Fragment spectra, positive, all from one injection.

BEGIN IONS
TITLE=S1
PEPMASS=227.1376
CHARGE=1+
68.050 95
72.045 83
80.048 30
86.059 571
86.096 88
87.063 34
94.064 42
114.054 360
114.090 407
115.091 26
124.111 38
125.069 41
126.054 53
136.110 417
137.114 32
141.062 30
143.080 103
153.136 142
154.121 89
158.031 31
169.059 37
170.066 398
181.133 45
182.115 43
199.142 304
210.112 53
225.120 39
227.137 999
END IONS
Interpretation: C11H18N2O3, [M+H]+: cyclo(L-Leu-L-4-Hyp) or an isomer (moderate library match). CC(C)CC1NC(=O)C2CC(O)CN2C1=O. Compound class: Organic acids and derivatives / Carboxylic acids and derivatives. Retention time: 127 s.
Annotated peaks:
- 68.050 C4H6N+
- 72.045 C3H6NO+
- 80.048 C5H6N+
- 86.059 C4H8NO+
- 86.096 C5H12N+
- 114.054 C5H8NO2+
- 114.090 C6H12NO+
- 124.111 C8H14N+
- 136.110 C9H14N+ (loss of C2H5NO3)
- 143.080 C6H11N2O2+ (loss of C5H8O)
- 153.136 C9H17N2+ (loss of C2H2O3)
- 154.121 C9H16NO+ (loss of C2H3NO2)
- 181.133 C10H17N2O+ (loss of CH2O2)
- 182.115 C10H16NO2+ (loss of CH3NO)
- 199.142 C10H19N2O2+ (loss of CO)
- 210.112 C11H16NO3+ (loss of NH3)
- 227.137 C11H19N2O3+ precursor

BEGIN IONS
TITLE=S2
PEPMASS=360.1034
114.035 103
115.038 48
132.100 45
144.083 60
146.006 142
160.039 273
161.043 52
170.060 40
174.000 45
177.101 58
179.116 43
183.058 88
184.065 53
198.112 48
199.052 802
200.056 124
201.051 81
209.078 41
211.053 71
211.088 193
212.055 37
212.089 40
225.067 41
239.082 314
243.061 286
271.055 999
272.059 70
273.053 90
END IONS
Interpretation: Unassigned. Retention time: 85 s.

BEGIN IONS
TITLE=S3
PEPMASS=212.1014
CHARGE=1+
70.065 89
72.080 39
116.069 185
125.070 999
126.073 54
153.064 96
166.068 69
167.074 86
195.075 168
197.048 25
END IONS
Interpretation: Ion C9H14N3O3+, likely [M+H]+ of C9H13N3O3; structure open. Likely class: Carboxylic acids and derivatives. Confidence 0.92. Retention time: 24 s.
Annotated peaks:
- 70.065 C4H8N+
- 116.069 C5H10NO2+ (loss of C4H4N2O)
- 125.070 C6H9N2O+ (loss of C3H5NO2)
- 153.064 C7H9N2O2+ (loss of C2H5NO)
- 195.075 C9H11N2O3+ (loss of NH3)

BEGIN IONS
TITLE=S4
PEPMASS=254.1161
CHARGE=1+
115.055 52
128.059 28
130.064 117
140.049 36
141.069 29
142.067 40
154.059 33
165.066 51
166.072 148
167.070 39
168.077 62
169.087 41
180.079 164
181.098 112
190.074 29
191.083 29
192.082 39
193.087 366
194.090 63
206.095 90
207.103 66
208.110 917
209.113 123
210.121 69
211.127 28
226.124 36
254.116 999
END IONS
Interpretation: Ion C16H16NO2+, likely [M+H]+ of C16H15NO2; structure open. Confidence 0.96. Retention time: 124 s.
Annotated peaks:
- 115.055 C9H7+
- 130.064 C9H8N+
- 180.079 C13H10N+ (loss of C3H6O2)
- 181.098 C14H13+ (loss of C2H3NO2)
- 206.095 C15H12N+ (loss of CH4O2)
- 208.110 C15H14N+ (loss of CH2O2)
- 254.116 C16H16NO2+ precursor

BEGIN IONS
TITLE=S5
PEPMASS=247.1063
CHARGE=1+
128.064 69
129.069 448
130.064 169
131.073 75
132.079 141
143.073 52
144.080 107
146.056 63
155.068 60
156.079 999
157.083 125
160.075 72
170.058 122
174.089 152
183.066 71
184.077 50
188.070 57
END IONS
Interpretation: Ion C13H15N2O3+, likely [M+H]+ of C13H14N2O3; structure open. Confidence 0.99. Retention time: 90 s.
Candidates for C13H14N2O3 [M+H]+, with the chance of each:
- O=C(O)C1Cc2c([nH]c3ccccc23)C(CO)N1 (0.38)
- 3-(2-acetyl-1H-indol-3-yl)-2-aminopropanoic acid, CC(=O)c1[nH]c2ccccc2c1CC(N)C(=O)O (0.04)
- 3-(3-acetylindol-3-yl)-2-aminopropanoic acid, CC(=O)C1(CC(N)C(=O)O)C=Nc2ccccc21 (0.03)
- something else (0.55)
Annotated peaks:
- 129.069 C10H9+
- 130.064 C9H8N+
- 132.079 C9H10N+
- 144.080 C10H10N+
- 155.068 C8H11O3+ (loss of C5H4N2)
- 156.079 C11H10N+ (loss of C2H5NO3)
- 160.075 C10H10NO+ (loss of C3H5NO2)
- 170.058 C11H8NO+ (loss of C2H7NO2)
- 174.089 C11H12NO+ (loss of C2H3NO2)
- 188.070 C11H10NO2+ (loss of C2H5NO)

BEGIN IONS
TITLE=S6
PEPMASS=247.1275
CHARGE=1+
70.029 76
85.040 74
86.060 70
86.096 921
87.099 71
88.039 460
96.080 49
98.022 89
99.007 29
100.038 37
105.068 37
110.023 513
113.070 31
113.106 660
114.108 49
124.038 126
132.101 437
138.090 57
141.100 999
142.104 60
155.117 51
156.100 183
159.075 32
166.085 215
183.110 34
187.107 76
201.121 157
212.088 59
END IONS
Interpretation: C10H18N2O5, [M+H]+: aspartylleucine or an isomer (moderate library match). CC(C)CC(NC(=O)C(N)CC(=O)O)C(=O)O. Class: Organic acids and derivatives / Carboxylic acids and derivatives. Retention time: 41 s.
Annotated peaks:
- 70.029 C3H4NO+
- 85.040 C3H5N2O+
- 86.096 C5H12N+
- 88.039 C3H6NO2+
- 98.022 C4H4NO2+
- 110.023 C5H4NO2+
- 113.106 C6H13N2+
- 124.038 C6H6NO2+
- 132.101 C6H14NO2+
- 141.100 C7H13N2O+
- 155.117 C8H15N2O+ (loss of C2H4O4)
- 156.100 C8H14NO2+ (loss of C2H5NO3)
- 166.085 C9H12NO2+ (loss of CH7NO3)
- 183.110 C9H15N2O2+ (loss of CH2O2 + H2O)
- 187.107 C8H15N2O3+ (loss of C2H4O2)
- 201.121 C9H17N2O3+ (loss of CH2O2)
- 212.088 C10H14NO4+ (loss of H2O + NH3)

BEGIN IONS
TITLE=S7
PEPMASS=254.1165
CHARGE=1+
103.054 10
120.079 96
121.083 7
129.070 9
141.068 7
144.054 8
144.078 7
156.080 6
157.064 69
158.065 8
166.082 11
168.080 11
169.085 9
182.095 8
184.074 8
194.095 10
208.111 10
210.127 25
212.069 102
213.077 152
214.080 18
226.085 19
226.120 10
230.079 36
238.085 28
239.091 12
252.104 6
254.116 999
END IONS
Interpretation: Ion formula C16H16NO2+; adduct and structure open. Confidence 1.00. Retention time: 49 s.
Annotated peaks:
- 103.054 C8H7+
- 120.079 C8H10N+
- 129.070 C10H9+
- 141.068 C11H9+
- 144.078 C10H10N+
- 156.080 C11H10N+ (loss of C5H6O2)
- 157.064 C11H9O+ (loss of C5H7NO)
- 168.080 C12H10N+ (loss of C4H6O2)
- 182.095 C13H12N+ (loss of C3H4O2)
- 184.074 C12H10NO+ (loss of C4H6O)
- 194.095 C14H12N+ (loss of C2H4O2)
- 208.111 C15H14N+ (loss of CH2O2)
- 210.127 C15H16N+ (loss of CO2)
- 212.069 C13H10NO2+ (loss of C3H6)
- 226.085 C14H12NO2+ (loss of C2H4)
- 226.120 C15H16NO+ (loss of CO)
- 238.085 C15H12NO2+ (loss of CH4)
- 254.116 C16H16NO2+ precursor

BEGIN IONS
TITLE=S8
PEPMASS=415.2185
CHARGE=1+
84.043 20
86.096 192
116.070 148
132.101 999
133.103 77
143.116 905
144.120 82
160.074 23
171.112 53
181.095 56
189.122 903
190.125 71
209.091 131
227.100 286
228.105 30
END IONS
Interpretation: Ion C18H31N4O7+, likely [M+H]+ of C18H30N4O7; structure open. Likely class: Polypeptides. Confidence 0.97. Retention time: 37 s.
Annotated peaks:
- 86.096 C5H12N+
- 116.070 C5H10NO2+
- 132.101 C6H14NO2+
- 143.116 C7H15N2O+
- 171.112 C8H15N2O2+
- 181.095 C9H13N2O2+
- 189.122 C8H17N2O3+
- 209.091 C10H13N2O3+
- 227.100 C10H15N2O4+

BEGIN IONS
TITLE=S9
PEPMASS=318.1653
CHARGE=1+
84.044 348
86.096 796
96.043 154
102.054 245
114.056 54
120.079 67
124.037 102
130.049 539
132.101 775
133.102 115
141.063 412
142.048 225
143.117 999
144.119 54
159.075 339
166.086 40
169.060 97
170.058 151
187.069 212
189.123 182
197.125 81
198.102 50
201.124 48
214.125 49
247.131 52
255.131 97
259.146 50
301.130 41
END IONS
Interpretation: Ion C13H24N3O6+, likely [M+H]+ of C13H23N3O6; structure open. Confidence 0.96. Retention time: 53 s.
Annotated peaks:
- 84.044 C4H6NO+
- 86.096 C5H12N+
- 96.043 C5H6NO+
- 102.054 C4H8NO2+
- 120.079 C8H10N+
- 124.037 C6H6NO2+
- 130.049 C5H8NO3+
- 132.101 C6H14NO2+
- 141.063 C6H9N2O2+
- 142.048 C6H8NO3+
- 143.117 C7H15N2O+
- 159.075 C6H11N2O3+
- 166.086 C9H12NO2+
- 169.060 C7H9N2O3+
- 170.058 C11H8NO+
- 187.069 C7H11N2O4+
- 189.123 C8H17N2O3+
- 197.125 C10H17N2O2+
- 198.102 C12H12N3+
- 255.131 C12H19N2O4+ (loss of CH5NO2)

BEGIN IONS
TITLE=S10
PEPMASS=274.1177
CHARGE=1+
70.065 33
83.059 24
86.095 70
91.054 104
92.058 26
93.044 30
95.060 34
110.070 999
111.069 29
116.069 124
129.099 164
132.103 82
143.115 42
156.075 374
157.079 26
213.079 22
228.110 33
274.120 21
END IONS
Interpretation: Ion C14H16N3O3+, likely [M+H]+ of C14H15N3O3; structure open. Likely class: Carboxylic acids and derivatives. Confidence 0.96. Retention time: 48 s.
Candidates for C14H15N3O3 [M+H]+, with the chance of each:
- O=C(Cc1ccccc1)NC(Cc1cnc[nH]1)C(=O)O (0.49)
- something else (0.51)
Annotated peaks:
- 91.054 C7H7+
- 110.070 C5H8N3+
- 116.069 C5H10NO2+
- 156.075 C6H10N3O2+

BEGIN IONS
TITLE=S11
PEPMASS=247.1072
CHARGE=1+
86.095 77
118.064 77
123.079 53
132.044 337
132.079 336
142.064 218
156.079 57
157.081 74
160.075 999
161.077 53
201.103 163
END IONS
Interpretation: Ion C13H15N2O3+, likely [M+H]+ of C13H14N2O3; structure open. Likely class: Indoles and derivatives. Confidence 0.95. Retention time: 53 s.
Annotated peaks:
- 118.064 C8H8N+
- 123.079 C8H11O+
- 132.044 C8H6NO+
- 132.079 C9H10N+
- 142.064 C10H8N+
- 156.079 C11H10N+ (loss of C2H5NO3)
- 160.075 C10H10NO+ (loss of C3H5NO2)

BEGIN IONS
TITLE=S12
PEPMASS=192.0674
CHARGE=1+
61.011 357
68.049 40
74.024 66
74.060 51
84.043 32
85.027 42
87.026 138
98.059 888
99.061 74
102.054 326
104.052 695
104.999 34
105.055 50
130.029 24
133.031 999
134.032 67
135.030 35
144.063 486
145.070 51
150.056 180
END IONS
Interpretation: C7H13NO3S, [M+H]+: N-acetyl-dl-methionine or an isomer (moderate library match). CSCCC(NC(C)=O)C(=O)O Alternative with the same formula: CCCC(=O)NC(CS)C(=O)O. Class: Organic acids and derivatives / Carboxylic acids and derivatives. Retention time: 65 s.
Annotated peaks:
- 61.011 C2H5S+
- 68.049 C4H6N+
- 74.024 C2H4NO2+
- 74.060 C3H8NO+
- 84.043 C4H6NO+
- 85.027 C4H5O2+
- 87.026 C4H7S+
- 98.059 C5H8NO+ (loss of C2H6O2S)
- 102.054 C4H8NO2+ (loss of C3H6OS)
- 104.052 C4H10NS+ (loss of C3H4O3)
- 133.031 C5H9O2S+ (loss of C2H5NO)
- 144.063 C6H10NO3+ (loss of CH4S)
- 150.056 C5H12NO2S+ (loss of C2H2O)

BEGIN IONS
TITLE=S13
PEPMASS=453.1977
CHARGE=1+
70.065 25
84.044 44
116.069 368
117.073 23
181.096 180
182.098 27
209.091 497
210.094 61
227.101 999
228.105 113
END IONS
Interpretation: Ion formula C20H29N4O8+; adduct and structure open. Confidence 0.93. Retention time: 37 s.
Annotated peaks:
- 84.044 C4H6NO+
- 116.069 C5H10NO2+
- 181.096 C9H13N2O2+
- 209.091 C10H13N2O3+
- 227.101 C10H15N2O4+

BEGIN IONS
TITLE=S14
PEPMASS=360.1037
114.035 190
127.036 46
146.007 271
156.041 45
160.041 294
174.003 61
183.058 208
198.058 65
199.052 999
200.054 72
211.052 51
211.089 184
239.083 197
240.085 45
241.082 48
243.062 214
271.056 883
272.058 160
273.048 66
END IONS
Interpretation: No annotation. Retention time: 87 s.

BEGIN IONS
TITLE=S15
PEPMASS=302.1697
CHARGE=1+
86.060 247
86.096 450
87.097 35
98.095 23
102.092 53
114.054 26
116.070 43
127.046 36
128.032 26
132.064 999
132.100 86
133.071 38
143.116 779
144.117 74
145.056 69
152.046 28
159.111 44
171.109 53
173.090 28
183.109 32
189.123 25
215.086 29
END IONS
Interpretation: Ion C13H24N3O5+, likely [M+H]+ of C13H23N3O5; structure open. Likely class: Carboxylic acids and derivatives. Confidence 0.98. Retention time: 48 s.
Candidates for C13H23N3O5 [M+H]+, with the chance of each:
- CC(C)CC(NC(=O)CN)C(=O)N1CC(O)CC1C(=O)O (0.27)
- CCC(C)C(NC(=O)CN)C(=O)N1CC(O)CC1C(=O)O (in silico) (0.06)
- something else (0.67)
Annotated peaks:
- 86.060 C4H8NO+
- 86.096 C5H12N+
- 116.070 C5H10NO2+
- 132.064 C5H10NO3+
- 132.100 C6H14NO2+
- 143.116 C7H15N2O+
- 159.111 C7H15N2O2+

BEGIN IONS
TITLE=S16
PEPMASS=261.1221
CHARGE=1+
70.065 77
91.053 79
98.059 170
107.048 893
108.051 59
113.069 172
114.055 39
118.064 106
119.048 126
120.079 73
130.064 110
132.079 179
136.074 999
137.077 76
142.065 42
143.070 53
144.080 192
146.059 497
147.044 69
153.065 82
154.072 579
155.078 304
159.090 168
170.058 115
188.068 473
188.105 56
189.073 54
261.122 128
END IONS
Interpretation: Level 3: C14H16N2O3 | [M+H]+ | cyclo(tyrosyl-prolyl) or isomer | c1cc(O)ccc1CC1N=C(O)C2CCCN2C1=O. (Organic acids and derivatives / Carboxylic acids and derivatives). Retention time: 100 s.
Annotated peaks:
- 70.065 C4H8N+
- 91.053 C7H7+
- 98.059 C5H8NO+
- 107.048 C7H7O+
- 113.069 C5H9N2O+
- 114.055 C5H8NO2+
- 118.064 C8H8N+
- 119.048 C8H7O+
- 136.074 C8H10NO+
- 147.044 C9H7O2+
- 153.065 C7H9N2O2+
- 155.078 C7H11N2O2+
- 188.105 C12H14NO+ (loss of C2H3NO2)
- 261.122 C14H17N2O3+ precursor

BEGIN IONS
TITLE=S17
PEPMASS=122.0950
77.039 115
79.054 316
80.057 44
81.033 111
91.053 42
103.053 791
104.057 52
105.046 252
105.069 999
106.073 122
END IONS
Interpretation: No annotation. Retention time: 44 s.

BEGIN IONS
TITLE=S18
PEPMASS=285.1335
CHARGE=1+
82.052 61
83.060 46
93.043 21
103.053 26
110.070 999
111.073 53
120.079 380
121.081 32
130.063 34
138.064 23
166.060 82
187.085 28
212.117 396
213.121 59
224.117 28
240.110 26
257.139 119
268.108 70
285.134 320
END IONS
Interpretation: Ion formula C15H17N4O2+; adduct and structure open. Likely class: Carboxylic acids and derivatives. Confidence 1.00. Retention time: 53 s.
Candidates, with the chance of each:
- CYCLO(-HIS-PHE), O=C1NC(Cc2cnc[nH]2)C(=O)NC1Cc1ccccc1 as [M+H]+ (0.49)
- Phe-his, NC(Cc1ccccc1)C(=O)NC(Cc1cnc[nH]1)C(=O)O as [M+H-H2O]+ (0.14)
- something else (0.37)
Annotated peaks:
- 83.060 C4H7N2+
- 110.070 C5H8N3+
- 120.079 C8H10N+
- 166.060 C7H8N3O2+
- 212.117 C13H14N3+ (loss of C2H3NO2)
- 257.139 C14H17N4O+ (loss of CO)
- 268.108 C15H14N3O2+ (loss of NH3)
- 285.134 C15H17N4O2+ precursor

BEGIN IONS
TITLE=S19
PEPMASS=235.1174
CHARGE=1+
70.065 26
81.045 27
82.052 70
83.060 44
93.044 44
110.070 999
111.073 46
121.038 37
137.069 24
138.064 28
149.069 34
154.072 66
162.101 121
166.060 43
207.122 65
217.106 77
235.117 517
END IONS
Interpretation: Level 2: Cyclo(his-pro) | C11H14N4O2 | [M+H]+ | O=C1NC(Cc2cnc[nH]2)C(=O)N2CCCC12. Compound class: Organic acids and derivatives / Carboxylic acids and derivatives. Retention time: 19 s.
Annotated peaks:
- 70.065 C4H8N+
- 81.045 C4H5N2+
- 83.060 C4H7N2+
- 93.044 C5H5N2+
- 110.070 C5H8N3+
- 121.038 C6H5N2O+
- 137.069 C7H9N2O+ (loss of C4H6N2O)
- 138.064 C6H8N3O+ (loss of C5H7NO)
- 149.069 C8H9N2O+ (loss of C3H6N2O)
- 162.101 C9H12N3+ (loss of C2H3NO2)
- 166.060 C7H8N3O2+ (loss of C4H7N)
- 207.122 C10H15N4O+ (loss of CO)
- 217.106 C11H13N4O+ (loss of H2O)
- 235.117 C11H15N4O2+ precursor

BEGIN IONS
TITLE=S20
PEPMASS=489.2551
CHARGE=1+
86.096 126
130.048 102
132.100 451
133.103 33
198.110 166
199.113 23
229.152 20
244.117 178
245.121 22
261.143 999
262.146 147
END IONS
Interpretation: Ion formula C21H37N4O9+; adduct and structure open. Confidence 0.96. Retention time: 59 s.
Annotated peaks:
- 86.096 C5H12N+
- 130.048 C5H8NO3+
- 132.100 C6H14NO2+
- 198.110 C10H16NO3+
- 244.117 C11H18NO5+
- 261.143 C11H21N2O5+

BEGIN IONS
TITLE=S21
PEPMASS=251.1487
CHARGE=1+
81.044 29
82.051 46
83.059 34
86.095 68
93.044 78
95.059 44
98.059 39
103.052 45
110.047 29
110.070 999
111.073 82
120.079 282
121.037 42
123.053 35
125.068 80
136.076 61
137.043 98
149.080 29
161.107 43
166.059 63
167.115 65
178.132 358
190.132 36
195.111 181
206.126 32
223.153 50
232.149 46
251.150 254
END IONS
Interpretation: Best ion formula, uncertain: C12H19N4O2+. Likely class: Carboxylic acids and derivatives. Confidence 0.88. Retention time: 26 s.
Annotated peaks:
- 86.095 C5H12N+
- 93.044 C5H5N2+
- 95.059 C5H7N2+
- 103.052 C8H7+
- 110.070 C5H8N3+
- 120.079 C8H10N+
- 121.037 C6H5N2O+
- 125.068 C6H9N2O+
- 136.076 C8H10NO+
- 137.043 C5H5N4O+
- 161.107 C10H13N2+ (loss of C2H6N2O2)
- 166.059 C7H8N3O2+ (loss of C5H11N)
- 167.115 C9H15N2O+ (loss of C3H4N2O)
- 178.132 C10H16N3+ (loss of C2H3NO2)
- 195.111 C10H15N2O2+ (loss of C2H4N2)
- 223.153 C11H19N4O+ (loss of CO)
- 251.150 C12H19N4O2+ precursor

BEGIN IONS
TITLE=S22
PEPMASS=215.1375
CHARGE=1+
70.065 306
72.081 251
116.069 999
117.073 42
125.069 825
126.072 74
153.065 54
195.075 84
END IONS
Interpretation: Ion C10H19N2O3+, likely [M+H]+ of C10H18N2O3; structure open. Likely class: Carboxylic acids and derivatives. Confidence 1.00. Retention time: 25 s.
Annotated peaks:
- 70.065 C4H8N+
- 72.081 C4H10N+
- 116.069 C5H10NO2+ (loss of C5H9NO)
- 125.069 C6H9N2O+ (loss of C4H10O2)
- 153.065 C7H9N2O2+ (loss of C3H10O)

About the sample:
Source given for the study: food metagenome
Instrument: maXis
Food category: food_source_complex
Extract: ethanol-water (9:1)
Method: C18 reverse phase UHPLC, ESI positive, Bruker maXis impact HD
Setting: liquid
Material: Fish_sauce_bagoong
Study: GFOP - Food - Beverage - Data set 1
